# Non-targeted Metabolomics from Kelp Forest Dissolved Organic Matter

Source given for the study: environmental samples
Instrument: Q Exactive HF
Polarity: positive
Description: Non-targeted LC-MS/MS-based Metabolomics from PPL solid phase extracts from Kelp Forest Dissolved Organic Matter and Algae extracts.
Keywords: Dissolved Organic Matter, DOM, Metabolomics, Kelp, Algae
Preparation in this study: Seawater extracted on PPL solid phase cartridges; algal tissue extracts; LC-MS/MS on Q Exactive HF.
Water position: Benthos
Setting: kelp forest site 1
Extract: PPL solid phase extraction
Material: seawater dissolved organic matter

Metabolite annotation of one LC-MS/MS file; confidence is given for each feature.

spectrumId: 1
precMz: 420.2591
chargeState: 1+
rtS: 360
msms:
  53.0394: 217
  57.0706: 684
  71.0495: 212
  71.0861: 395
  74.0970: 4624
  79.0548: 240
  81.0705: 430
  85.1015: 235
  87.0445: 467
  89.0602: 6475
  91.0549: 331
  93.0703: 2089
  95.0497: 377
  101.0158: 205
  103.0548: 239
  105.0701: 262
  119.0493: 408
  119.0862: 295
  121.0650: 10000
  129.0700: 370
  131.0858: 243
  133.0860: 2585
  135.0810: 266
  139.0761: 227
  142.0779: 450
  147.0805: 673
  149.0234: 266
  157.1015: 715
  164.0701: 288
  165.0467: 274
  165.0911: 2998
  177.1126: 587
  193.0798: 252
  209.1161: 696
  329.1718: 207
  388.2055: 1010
Ion formula C20H38NO8+; adduct and structure open. Likely class: Phenol ethers.
Annotated peaks: 177.1126 = C8H17O4+; 165.0911 = C10H13O2+; 157.1015 = C12H13+; 147.0805 = C10H11O+; 133.0860 = C6H13O3+; 121.0650 = C8H9O+; 119.0493 = C8H7O+; 93.0703 = C7H9+; 89.0602 = C4H9O2+; 87.0445 = C4H7O2+; 81.0705 = C6H9+; 57.0706 = C4H9+

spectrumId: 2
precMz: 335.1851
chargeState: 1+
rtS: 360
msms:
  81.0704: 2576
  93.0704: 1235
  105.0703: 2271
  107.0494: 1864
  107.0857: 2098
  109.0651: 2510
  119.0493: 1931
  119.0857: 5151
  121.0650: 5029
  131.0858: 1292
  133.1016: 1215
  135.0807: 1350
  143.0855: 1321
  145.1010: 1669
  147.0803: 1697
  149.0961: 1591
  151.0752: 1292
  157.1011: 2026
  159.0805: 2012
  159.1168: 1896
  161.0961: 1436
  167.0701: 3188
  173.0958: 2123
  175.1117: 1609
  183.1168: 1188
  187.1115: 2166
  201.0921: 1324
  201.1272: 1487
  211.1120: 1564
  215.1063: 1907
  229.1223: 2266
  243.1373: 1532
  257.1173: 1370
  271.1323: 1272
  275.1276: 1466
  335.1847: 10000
Ion formula C19H27O5+; adduct and structure open.
Annotated peaks: 335.1847 = C19H27O5+ (precursor); 275.1276 = C16H19O4+ loss of C3H8O; 257.1173 = C16H17O3+ loss of C3H10O2; 229.1223 = C15H17O2+ loss of C4H10O3; 215.1063 = C14H15O2+ loss of C5H12O3; 201.1272 = C14H17O+ loss of C5H10O4; 201.0921 = C13H13O2+ loss of C6H14O3; 187.1115 = C13H15O+ loss of C6H12O4; 183.1168 = C14H15+ loss of C5H12O5; 175.1117 = C12H15O+ loss of C7H12O4; 173.0958 = C12H13O+ loss of C7H14O4; 167.0701 = C9H11O3+ loss of C10H16O2; 161.0961 = C11H13O+ loss of C8H14O4; 159.1168 = C12H15+ loss of C7H12O5; 159.0805 = C11H11O+ loss of C8H16O4; 157.1011 = C12H13+ loss of C7H14O5; 151.0752 = C9H11O2+ loss of C10H16O3; 149.0961 = C10H13O+ loss of C9H14O4; 147.0803 = C10H11O+ loss of C9H16O4; 145.1010 = C11H13+ loss of C8H14O5; 143.0855 = C11H11+ loss of C8H16O5; 135.0807 = C9H11O+; 133.1016 = C10H13+; 131.0858 = C10H11+; 121.0650 = C8H9O+; 119.0857 = C9H11+; 119.0493 = C8H7O+; 109.0651 = C7H9O+; 107.0857 = C8H11+; 107.0494 = C7H7O+; 105.0703 = C8H9+; 93.0704 = C7H9+; 81.0704 = C6H9+

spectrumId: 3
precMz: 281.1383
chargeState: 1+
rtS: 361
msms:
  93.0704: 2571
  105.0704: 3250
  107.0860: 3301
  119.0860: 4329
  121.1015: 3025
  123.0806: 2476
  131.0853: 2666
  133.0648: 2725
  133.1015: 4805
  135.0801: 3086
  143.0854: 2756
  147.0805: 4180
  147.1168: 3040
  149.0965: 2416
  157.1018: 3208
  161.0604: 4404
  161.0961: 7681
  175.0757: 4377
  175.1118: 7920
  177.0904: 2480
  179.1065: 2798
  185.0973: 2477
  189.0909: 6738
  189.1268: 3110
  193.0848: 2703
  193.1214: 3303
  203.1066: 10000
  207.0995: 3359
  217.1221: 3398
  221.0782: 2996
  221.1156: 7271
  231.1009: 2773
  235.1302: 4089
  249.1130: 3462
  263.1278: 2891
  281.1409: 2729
C15H21O5+; most likely C15H20O5 as [M+H]+. No structure assigned.
Annotated peaks: 281.1409 = C15H21O5+ (precursor); 263.1278 = C15H19O4+ loss of H2O; 249.1130 = C14H17O4+ loss of CH4O; 217.1221 = C14H17O2+ loss of CH2O2 + H2O; 203.1066 = C13H15O2+ loss of C2H6O3; 189.0909 = C12H13O2+ loss of C3H8O3; 185.0973 = C13H13O+ loss of C2H8O4; 179.1065 = C11H15O2+ loss of C4H6O3; 175.1118 = C12H15O+ loss of C3H6O4; 175.0757 = C11H11O2+ loss of C4H10O3; 161.0961 = C11H13O+ loss of C4H8O4; 161.0604 = C10H9O2+ loss of C5H12O3; 157.1018 = C12H13+ loss of C3H8O5; 149.0965 = C10H13O+ loss of C5H8O4; 147.1168 = C11H15+ loss of C4H6O5; 147.0805 = C10H11O+ loss of C5H10O4; 143.0854 = C11H11+ loss of C4H10O5; 135.0801 = C9H11O+ loss of C6H10O4; 133.1015 = C10H13+ loss of C5H8O5; 133.0648 = C9H9O+ loss of C6H12O4; 131.0853 = C10H11+ loss of C5H10O5; 123.0806 = C8H11O+ loss of C7H10O4; 121.1015 = C9H13+ loss of C6H8O5; 119.0860 = C9H11+ loss of C6H10O5; 107.0860 = C8H11+ loss of C7H10O5; 105.0704 = C8H9+ loss of C7H12O5; 93.0704 = C7H9+ loss of C8H12O5

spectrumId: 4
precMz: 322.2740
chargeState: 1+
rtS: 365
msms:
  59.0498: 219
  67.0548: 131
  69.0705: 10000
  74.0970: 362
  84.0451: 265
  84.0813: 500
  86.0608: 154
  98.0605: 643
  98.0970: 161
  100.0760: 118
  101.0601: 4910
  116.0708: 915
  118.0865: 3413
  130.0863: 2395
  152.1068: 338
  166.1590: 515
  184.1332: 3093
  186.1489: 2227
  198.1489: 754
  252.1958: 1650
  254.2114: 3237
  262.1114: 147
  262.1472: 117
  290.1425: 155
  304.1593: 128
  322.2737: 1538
C20H36NO2+; most likely C20H35NO2 as [M+H]+. No structure assigned.
Annotated peaks: 322.2737 = C20H36NO2+ (precursor); 254.2114 = C15H28NO2+ loss of C5H8; 252.1958 = C15H26NO2+ loss of C5H10; 198.1489 = C11H20NO2+ loss of C9H16; 186.1489 = C10H20NO2+ loss of C10H16; 184.1332 = C10H18NO2+ loss of C10H18; 166.1590 = C11H20N+ loss of C9H16O2; 130.0863 = C6H12NO2+ loss of C14H24; 118.0865 = C5H12NO2+; 116.0708 = C5H10NO2+; 101.0601 = C5H9O2+; 98.0605 = C5H8NO+; 84.0813 = C5H10N+; 69.0705 = C5H9+

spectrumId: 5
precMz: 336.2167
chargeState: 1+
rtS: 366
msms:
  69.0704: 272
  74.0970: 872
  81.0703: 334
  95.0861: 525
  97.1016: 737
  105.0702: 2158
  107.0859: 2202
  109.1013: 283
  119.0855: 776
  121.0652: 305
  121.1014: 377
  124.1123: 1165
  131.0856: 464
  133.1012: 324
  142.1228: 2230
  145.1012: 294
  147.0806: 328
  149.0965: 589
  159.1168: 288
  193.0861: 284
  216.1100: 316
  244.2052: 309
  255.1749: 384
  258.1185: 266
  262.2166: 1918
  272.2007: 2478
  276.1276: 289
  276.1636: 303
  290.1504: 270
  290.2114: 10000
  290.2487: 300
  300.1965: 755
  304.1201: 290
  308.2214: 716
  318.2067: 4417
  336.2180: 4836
Ion formula C19H30NO4+; adduct and structure open.
Annotated peaks: 336.2180 = C19H30NO4+ (precursor); 318.2067 = C19H28NO3+ loss of H2O; 300.1965 = C19H26NO2+ loss of 2 H2O; 290.2114 = C18H28NO2+ loss of CH2O2; 272.2007 = C18H26NO+ loss of CH2O2 + H2O; 262.2166 = C17H28NO+ loss of C2H2O3; 149.0965 = C10H13O+ loss of C9H17NO3; 142.1228 = C8H16NO+ loss of C11H14O3; 131.0856 = C10H11+; 124.1123 = C8H14N+; 119.0855 = C9H11+; 107.0859 = C8H11+; 105.0702 = C8H9+; 97.1016 = C7H13+; 95.0861 = C7H11+; 74.0970 = C4H12N+

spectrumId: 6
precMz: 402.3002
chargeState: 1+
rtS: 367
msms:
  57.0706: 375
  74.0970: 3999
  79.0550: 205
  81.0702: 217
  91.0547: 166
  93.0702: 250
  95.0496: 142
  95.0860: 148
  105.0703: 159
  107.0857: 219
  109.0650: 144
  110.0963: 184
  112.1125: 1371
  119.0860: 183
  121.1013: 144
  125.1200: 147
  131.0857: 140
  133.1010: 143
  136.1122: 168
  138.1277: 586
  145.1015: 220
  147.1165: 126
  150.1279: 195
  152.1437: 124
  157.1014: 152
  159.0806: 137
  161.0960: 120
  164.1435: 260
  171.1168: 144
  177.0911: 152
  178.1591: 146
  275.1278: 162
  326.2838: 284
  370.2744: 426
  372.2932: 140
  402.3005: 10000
Ion formula C25H40NO3+; adduct and structure open.
Annotated peaks: 402.3005 = C25H40NO3+ (precursor); 370.2744 = C24H36NO2+ loss of CH4O; 164.1435 = C11H18N+; 150.1279 = C10H16N+; 145.1015 = C11H13+; 138.1277 = C9H16N+; 136.1122 = C9H14N+; 119.0860 = C9H11+; 112.1125 = C7H14N+; 110.0963 = C7H12N+; 107.0857 = C8H11+; 93.0702 = C7H9+; 91.0547 = C7H7+; 81.0702 = C6H9+; 79.0550 = C6H7+; 74.0970 = C4H12N+; 57.0706 = C4H9+

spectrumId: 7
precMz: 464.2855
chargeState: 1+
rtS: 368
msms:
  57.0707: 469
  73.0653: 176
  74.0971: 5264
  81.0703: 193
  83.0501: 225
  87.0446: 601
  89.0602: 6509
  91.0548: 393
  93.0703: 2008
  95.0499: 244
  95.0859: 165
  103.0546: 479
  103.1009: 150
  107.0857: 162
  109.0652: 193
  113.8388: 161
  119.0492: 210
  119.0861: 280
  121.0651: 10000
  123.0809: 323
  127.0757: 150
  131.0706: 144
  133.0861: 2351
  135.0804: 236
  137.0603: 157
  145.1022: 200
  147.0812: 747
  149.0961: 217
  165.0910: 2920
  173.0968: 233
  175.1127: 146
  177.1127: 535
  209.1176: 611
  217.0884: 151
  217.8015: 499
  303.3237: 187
Ion formula C22H42NO9+; adduct and structure open. Likely class: Phenol ethers.
Annotated peaks: 209.1176 = C12H17O3+; 177.1127 = C8H17O4+; 165.0910 = C10H13O2+; 147.0812 = C10H11O+; 133.0861 = C6H13O3+; 121.0651 = C8H9O+; 103.0546 = C8H7+; 93.0703 = C7H9+; 89.0602 = C4H9O2+; 87.0446 = C4H7O2+; 57.0707 = C4H9+

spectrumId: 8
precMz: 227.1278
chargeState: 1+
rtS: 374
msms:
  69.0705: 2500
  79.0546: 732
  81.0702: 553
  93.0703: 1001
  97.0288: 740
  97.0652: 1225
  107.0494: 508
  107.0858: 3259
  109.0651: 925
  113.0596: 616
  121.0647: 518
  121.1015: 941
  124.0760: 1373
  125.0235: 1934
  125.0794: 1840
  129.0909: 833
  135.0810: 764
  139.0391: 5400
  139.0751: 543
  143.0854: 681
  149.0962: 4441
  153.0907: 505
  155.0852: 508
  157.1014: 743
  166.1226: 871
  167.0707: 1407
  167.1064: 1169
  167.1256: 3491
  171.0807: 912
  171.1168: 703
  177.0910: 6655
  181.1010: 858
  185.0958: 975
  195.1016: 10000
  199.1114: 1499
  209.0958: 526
C12H19O4+; most likely C12H18O4 as [M+H]+. No structure assigned.
Annotated peaks: 195.1016 = C11H15O3+ loss of CH4O; 177.0910 = C11H13O2+ loss of CH6O2; 167.1064 = C10H15O2+ loss of C2H4O2; 167.0707 = C9H11O3+ loss of C3H8O; 155.0852 = C12H11+ loss of H8O4; 153.0907 = C9H13O2+ loss of C3H6O2; 149.0962 = C10H13O+ loss of C2H6O3; 143.0854 = C11H11+ loss of CH8O4; 139.0751 = C8H11O2+ loss of C4H8O2; 139.0391 = C7H7O3+ loss of C5H12O; 135.0810 = C9H11O+ loss of C3H8O3; 129.0909 = C7H13O2+ loss of C5H6O2; 125.0235 = C6H5O3+ loss of C6H14O; 121.1015 = C9H13+ loss of C3H6O4; 121.0647 = C8H9O+ loss of C4H10O3; 113.0596 = C6H9O2+ loss of C6H10O2; 109.0651 = C7H9O+ loss of C5H10O3; 107.0858 = C8H11+ loss of C4H8O4; 107.0494 = C7H7O+ loss of C5H12O3; 97.0652 = C6H9O+ loss of C6H10O3; 97.0288 = C5H5O2+ loss of C7H14O2; 93.0703 = C7H9+ loss of C5H10O4; 81.0702 = C6H9+ loss of C6H10O4; 79.0546 = C6H7+ loss of C6H12O4; 69.0705 = C5H9+ loss of C7H10O4

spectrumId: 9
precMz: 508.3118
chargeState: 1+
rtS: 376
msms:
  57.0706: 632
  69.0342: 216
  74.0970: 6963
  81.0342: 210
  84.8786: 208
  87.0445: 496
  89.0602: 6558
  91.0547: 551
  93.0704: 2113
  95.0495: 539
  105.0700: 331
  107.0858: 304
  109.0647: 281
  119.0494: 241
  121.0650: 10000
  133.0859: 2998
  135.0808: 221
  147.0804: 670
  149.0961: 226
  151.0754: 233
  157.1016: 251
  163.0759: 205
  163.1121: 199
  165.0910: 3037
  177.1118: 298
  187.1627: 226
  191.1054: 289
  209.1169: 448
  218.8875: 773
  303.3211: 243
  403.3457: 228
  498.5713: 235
Ion formula C24H46NO10+; adduct and structure open. Likely class: Phenol ethers.
Annotated peaks: 209.1169 = C12H17O3+; 165.0910 = C10H13O2+; 147.0804 = C10H11O+; 133.0859 = C6H13O3+; 121.0650 = C8H9O+; 95.0495 = C6H7O+; 93.0704 = C7H9+; 91.0547 = C7H7+; 89.0602 = C4H9O2+; 87.0445 = C4H7O2+; 57.0706 = C4H9+

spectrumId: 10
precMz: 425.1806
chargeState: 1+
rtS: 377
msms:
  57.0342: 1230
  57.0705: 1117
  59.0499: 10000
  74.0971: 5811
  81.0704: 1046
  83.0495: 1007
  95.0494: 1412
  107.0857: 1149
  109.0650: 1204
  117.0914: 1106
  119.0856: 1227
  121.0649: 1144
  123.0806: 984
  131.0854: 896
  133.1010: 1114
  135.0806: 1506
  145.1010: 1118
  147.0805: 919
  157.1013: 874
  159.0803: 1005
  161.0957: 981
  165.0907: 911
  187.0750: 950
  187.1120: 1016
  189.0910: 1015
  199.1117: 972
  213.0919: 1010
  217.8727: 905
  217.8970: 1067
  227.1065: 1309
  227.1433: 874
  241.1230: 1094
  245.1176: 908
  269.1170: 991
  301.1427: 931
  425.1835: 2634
C21H29O9+; most likely C21H28O9 as [M+H]+. No structure assigned.
Annotated peaks: 425.1835 = C21H29O9+ (precursor); 245.1176 = C15H17O3+ loss of C6H12O6; 241.1230 = C16H17O2+ loss of C5H12O7; 227.1433 = C16H19O+ loss of C5H10O8; 227.1065 = C15H15O2+ loss of C6H14O7; 213.0919 = C14H13O2+; 199.1117 = C14H15O+; 189.0910 = C12H13O2+; 187.1120 = C13H15O+; 187.0750 = C12H11O2+; 165.0907 = C10H13O2+; 161.0957 = C11H13O+; 159.0803 = C11H11O+; 157.1013 = C12H13+; 147.0805 = C10H11O+; 145.1010 = C11H13+; 135.0806 = C9H11O+; 133.1010 = C10H13+; 131.0854 = C10H11+; 123.0806 = C8H11O+; 121.0649 = C8H9O+; 119.0856 = C9H11+; 117.0914 = C6H13O2+; 109.0650 = C7H9O+; 107.0857 = C8H11+; 95.0494 = C6H7O+; 83.0495 = C5H7O+; 81.0704 = C6H9+; 59.0499 = C3H7O+; 57.0705 = C4H9+; 57.0342 = C3H5O+

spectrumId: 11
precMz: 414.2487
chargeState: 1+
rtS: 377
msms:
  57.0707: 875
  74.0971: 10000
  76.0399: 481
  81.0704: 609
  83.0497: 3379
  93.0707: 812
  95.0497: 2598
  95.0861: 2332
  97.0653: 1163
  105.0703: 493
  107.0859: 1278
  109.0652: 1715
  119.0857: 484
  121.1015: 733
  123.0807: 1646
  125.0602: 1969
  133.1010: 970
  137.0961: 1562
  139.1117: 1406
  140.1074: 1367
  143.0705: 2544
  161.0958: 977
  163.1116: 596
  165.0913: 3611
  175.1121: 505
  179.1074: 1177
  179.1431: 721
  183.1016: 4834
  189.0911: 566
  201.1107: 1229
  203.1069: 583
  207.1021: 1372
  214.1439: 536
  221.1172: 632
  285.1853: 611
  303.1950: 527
Ion formula C21H36NO7+; adduct and structure open.
Annotated peaks: 285.1853 = C19H25O2+ loss of C2H11NO5; 221.1172 = C13H17O3+ loss of C8H19NO4; 214.1439 = C11H20NO3+; 207.1021 = C12H15O3+; 203.1069 = C13H15O2+; 189.0911 = C12H13O2+; 183.1016 = C10H15O3+; 179.1431 = C12H19O+; 179.1074 = C11H15O2+; 175.1121 = C12H15O+; 165.0913 = C10H13O2+; 163.1116 = C11H15O+; 161.0958 = C11H13O+; 143.0705 = C7H11O3+; 140.1074 = C8H14NO+; 139.1117 = C9H15O+; 137.0961 = C9H13O+; 133.1010 = C10H13+; 125.0602 = C7H9O2+; 123.0807 = C8H11O+; 121.1015 = C9H13+; 119.0857 = C9H11+; 109.0652 = C7H9O+; 107.0859 = C8H11+; 105.0703 = C8H9+; 97.0653 = C6H9O+; 95.0861 = C7H11+; 95.0497 = C6H7O+; 93.0707 = C7H9+; 83.0497 = C5H7O+; 81.0704 = C6H9+; 76.0399 = C2H6NO2+; 74.0971 = C4H12N+; 57.0707 = C4H9+

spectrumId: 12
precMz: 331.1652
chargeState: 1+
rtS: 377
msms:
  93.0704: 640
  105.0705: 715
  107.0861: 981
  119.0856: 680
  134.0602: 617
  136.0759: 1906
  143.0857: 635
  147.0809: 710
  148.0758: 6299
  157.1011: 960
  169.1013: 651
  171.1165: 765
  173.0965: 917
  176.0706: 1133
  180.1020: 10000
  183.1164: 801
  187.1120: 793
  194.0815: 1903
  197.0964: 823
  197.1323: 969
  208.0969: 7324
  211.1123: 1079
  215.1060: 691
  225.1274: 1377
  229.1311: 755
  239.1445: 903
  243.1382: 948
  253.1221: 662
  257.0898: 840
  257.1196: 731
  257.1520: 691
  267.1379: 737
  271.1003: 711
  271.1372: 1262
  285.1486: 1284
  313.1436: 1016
Ion formula C18H23N2O4+; adduct and structure open.
Annotated peaks: 253.1221 = C17H17O2+ loss of CH6N2O2; 243.1382 = C16H19O2+ loss of C2H4N2O2; 239.1445 = C17H19O+ loss of CH4N2O3; 225.1274 = C16H17O+ loss of C2H6N2O3; 211.1123 = C15H15O+ loss of C3H8N2O3; 208.0969 = C11H14NO3+ loss of C7H9NO; 197.1323 = C15H17+ loss of C3H6N2O4; 197.0964 = C14H13O+ loss of C4H10N2O3; 194.0815 = C10H12NO3+ loss of C8H11NO; 187.1120 = C13H15O+ loss of C5H8N2O3; 183.1164 = C14H15+ loss of C4H8N2O4; 180.1020 = C10H14NO2+ loss of C8H9NO2; 176.0706 = C10H10NO2+ loss of C8H13NO2; 173.0965 = C12H13O+ loss of C6H10N2O3; 171.1165 = C13H15+ loss of C5H8N2O4; 169.1013 = C13H13+ loss of C5H10N2O4; 157.1011 = C12H13+ loss of C6H10N2O4; 148.0758 = C9H10NO+ loss of C9H13NO3; 147.0809 = C10H11O+ loss of C8H12N2O3; 143.0857 = C11H11+ loss of C7H12N2O4; 136.0759 = C8H10NO+ loss of C10H13NO3; 134.0602 = C8H8NO+ loss of C10H15NO3; 119.0856 = C9H11+; 107.0861 = C8H11+; 105.0705 = C8H9+; 93.0704 = C7H9+

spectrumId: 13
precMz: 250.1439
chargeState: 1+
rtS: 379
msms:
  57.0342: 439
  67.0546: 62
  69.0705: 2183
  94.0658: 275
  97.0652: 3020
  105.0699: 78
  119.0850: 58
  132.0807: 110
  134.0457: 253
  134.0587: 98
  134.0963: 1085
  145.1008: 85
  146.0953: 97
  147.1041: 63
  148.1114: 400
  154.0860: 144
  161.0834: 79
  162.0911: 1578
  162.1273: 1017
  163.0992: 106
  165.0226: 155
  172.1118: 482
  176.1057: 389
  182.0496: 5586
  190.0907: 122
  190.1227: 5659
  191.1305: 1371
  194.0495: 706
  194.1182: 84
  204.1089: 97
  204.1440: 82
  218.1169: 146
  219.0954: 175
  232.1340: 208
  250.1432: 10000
Ion formula C14H20NO3+; adduct and structure open.
Annotated peaks: 250.1432 = C14H20NO3+ (precursor); 191.1305 = C12H17NO+•; 190.1227 = C12H16NO+ loss of C2H4O2; 172.1118 = C12H14N+ loss of C2H6O3; 162.1273 = C11H16N+ loss of C3H4O3; 162.0911 = C10H12NO+ loss of C4H8O2; 134.0963 = C9H12N+ loss of C5H8O3; 97.0652 = C6H9O+ loss of C8H11NO2; 94.0658 = C6H8N+ loss of C8H12O3; 69.0705 = C5H9+ loss of C9H11NO3; 57.0342 = C3H5O+ loss of C11H15NO2

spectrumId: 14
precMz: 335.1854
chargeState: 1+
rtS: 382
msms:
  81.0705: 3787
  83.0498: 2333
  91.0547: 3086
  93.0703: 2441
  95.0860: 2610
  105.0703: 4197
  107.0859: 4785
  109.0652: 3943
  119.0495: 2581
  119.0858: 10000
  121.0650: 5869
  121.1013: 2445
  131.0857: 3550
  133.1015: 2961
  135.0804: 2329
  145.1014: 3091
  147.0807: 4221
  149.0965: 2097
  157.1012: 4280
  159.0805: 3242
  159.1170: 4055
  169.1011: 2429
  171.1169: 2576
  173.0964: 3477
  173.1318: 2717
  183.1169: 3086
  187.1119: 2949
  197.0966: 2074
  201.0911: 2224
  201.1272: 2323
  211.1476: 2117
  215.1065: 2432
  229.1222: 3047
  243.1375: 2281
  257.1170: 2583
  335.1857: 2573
Ion formula C19H27O5+; adduct and structure open.
Annotated peaks: 335.1857 = C19H27O5+ (precursor); 257.1170 = C16H17O3+ loss of C3H10O2; 229.1222 = C15H17O2+ loss of C4H10O3; 215.1065 = C14H15O2+ loss of C5H12O3; 201.1272 = C14H17O+ loss of C5H10O4; 201.0911 = C13H13O2+ loss of C6H14O3; 187.1119 = C13H15O+ loss of C6H12O4; 183.1169 = C14H15+ loss of C5H12O5; 173.0964 = C12H13O+ loss of C7H14O4; 171.1169 = C13H15+ loss of C6H12O5; 169.1011 = C13H13+ loss of C6H14O5; 159.1170 = C12H15+ loss of C7H12O5; 159.0805 = C11H11O+ loss of C8H16O4; 157.1012 = C12H13+ loss of C7H14O5; 149.0965 = C10H13O+ loss of C9H14O4; 147.0807 = C10H11O+ loss of C9H16O4; 145.1014 = C11H13+ loss of C8H14O5; 135.0804 = C9H11O+; 133.1015 = C10H13+; 131.0857 = C10H11+; 121.1013 = C9H13+; 121.0650 = C8H9O+; 119.0858 = C9H11+; 119.0495 = C8H7O+; 109.0652 = C7H9O+; 107.0859 = C8H11+; 105.0703 = C8H9+; 95.0860 = C7H11+; 93.0703 = C7H9+; 91.0547 = C7H7+; 83.0498 = C5H7O+; 81.0705 = C6H9+

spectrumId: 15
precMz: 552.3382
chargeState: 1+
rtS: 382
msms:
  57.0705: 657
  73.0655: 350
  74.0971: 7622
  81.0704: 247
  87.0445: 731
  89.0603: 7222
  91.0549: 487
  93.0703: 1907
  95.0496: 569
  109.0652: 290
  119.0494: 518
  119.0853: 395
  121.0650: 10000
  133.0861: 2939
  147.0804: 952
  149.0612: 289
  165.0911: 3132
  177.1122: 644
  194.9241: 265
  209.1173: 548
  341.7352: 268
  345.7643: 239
Ion formula C26H50NO11+; adduct and structure open. Likely class: Phenol ethers.
Annotated peaks: 209.1173 = C12H17O3+; 177.1122 = C8H17O4+; 165.0911 = C10H13O2+; 147.0804 = C10H11O+; 133.0861 = C6H13O3+; 121.0650 = C8H9O+; 119.0494 = C8H7O+; 95.0496 = C6H7O+; 93.0703 = C7H9+; 91.0549 = C7H7+; 89.0603 = C4H9O2+; 87.0445 = C4H7O2+; 57.0705 = C4H9+

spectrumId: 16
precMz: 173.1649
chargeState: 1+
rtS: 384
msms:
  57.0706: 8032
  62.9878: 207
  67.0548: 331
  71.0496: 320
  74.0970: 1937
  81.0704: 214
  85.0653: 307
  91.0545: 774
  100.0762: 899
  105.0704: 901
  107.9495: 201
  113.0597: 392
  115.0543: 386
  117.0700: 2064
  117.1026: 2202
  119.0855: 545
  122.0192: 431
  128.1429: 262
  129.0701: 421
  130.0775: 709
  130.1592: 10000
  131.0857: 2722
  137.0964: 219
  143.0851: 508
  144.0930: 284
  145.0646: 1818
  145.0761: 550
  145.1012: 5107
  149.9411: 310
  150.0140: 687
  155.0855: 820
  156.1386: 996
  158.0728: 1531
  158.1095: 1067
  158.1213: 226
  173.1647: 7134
C9H21N2O+; most likely C9H20N2O as [M+H]+. No structure assigned.
Annotated peaks: 173.1647 = C9H21N2O+ (precursor); 156.1386 = C9H18NO+ loss of NH3; 130.1592 = C8H20N+ loss of HNCO; 117.1026 = C5H13N2O+ loss of C4H8; 100.0762 = C5H10NO+ loss of C4H11N; 91.0545 = C7H7+ loss of C2H14N2O; 74.0970 = C4H12N+ loss of C5H9NO; 57.0706 = C4H9+ loss of C5H12N2O
Structure candidates for C9H20N2O [M+H]+, most likely first: 0.10 1,1-dibutylurea, CCCCN(CCCC)C(N)=O; 0.90 not listed

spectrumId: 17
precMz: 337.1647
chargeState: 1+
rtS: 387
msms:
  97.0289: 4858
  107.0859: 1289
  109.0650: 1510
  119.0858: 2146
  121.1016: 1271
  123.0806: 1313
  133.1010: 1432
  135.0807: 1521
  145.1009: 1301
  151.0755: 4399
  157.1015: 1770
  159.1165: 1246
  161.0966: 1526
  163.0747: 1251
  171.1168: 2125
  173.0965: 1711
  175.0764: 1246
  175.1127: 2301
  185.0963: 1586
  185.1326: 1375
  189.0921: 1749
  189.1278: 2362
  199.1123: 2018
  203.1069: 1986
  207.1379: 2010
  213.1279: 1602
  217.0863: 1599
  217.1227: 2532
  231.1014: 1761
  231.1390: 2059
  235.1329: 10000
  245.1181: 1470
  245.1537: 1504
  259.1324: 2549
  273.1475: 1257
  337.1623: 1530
Ion formula C18H25O6+; adduct and structure open.
Annotated peaks: 337.1623 = C18H25O6+ (precursor); 245.1537 = C16H21O2+ loss of C2H4O4; 245.1181 = C15H17O3+ loss of C3H8O3; 235.1329 = C14H19O3+ loss of C4H6O3; 231.1390 = C15H19O2+ loss of C3H6O4; 231.1014 = C14H15O3+ loss of C4H10O3; 217.1227 = C14H17O2+ loss of C4H8O4; 217.0863 = C13H13O3+ loss of C5H12O3; 213.1279 = C15H17O+ loss of C3H8O5; 207.1379 = C13H19O2+ loss of C5H6O4; 203.1069 = C13H15O2+ loss of C5H10O4; 199.1123 = C14H15O+ loss of C4H10O5; 189.1278 = C13H17O+ loss of C5H8O5; 189.0921 = C12H13O2+ loss of C6H12O4; 185.1326 = C14H17+ loss of C4H8O6; 185.0963 = C13H13O+ loss of C5H12O5; 175.1127 = C12H15O+ loss of C6H10O5; 175.0764 = C11H11O2+ loss of C7H14O4; 173.0965 = C12H13O+ loss of C6H12O5; 171.1168 = C13H15+ loss of C5H10O6; 161.0966 = C11H13O+ loss of C7H12O5; 159.1165 = C12H15+ loss of C6H10O6; 157.1015 = C12H13+ loss of C6H12O6; 151.0755 = C9H11O2+ loss of C9H14O4; 145.1009 = C11H13+ loss of C7H12O6; 135.0807 = C9H11O+; 133.1010 = C10H13+; 123.0806 = C8H11O+; 121.1016 = C9H13+; 119.0858 = C9H11+; 109.0650 = C7H9O+; 107.0859 = C8H11+; 97.0289 = C5H5O2+

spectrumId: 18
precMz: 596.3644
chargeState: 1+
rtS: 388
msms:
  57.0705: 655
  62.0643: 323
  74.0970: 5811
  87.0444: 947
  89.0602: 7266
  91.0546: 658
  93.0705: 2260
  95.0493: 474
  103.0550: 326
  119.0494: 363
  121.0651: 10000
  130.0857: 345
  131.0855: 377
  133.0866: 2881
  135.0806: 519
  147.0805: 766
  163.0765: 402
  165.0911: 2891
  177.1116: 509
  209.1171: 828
Ion formula C28H54NO12+; adduct and structure open. Likely class: Phenol ethers.
Annotated peaks: 209.1171 = C12H17O3+; 165.0911 = C10H13O2+; 163.0765 = C10H11O2+; 147.0805 = C10H11O+; 135.0806 = C9H11O+; 133.0866 = C6H13O3+; 121.0651 = C8H9O+; 95.0493 = C6H7O+; 93.0705 = C7H9+; 91.0546 = C7H7+; 89.0602 = C4H9O2+; 87.0444 = C4H7O2+; 57.0705 = C4H9+
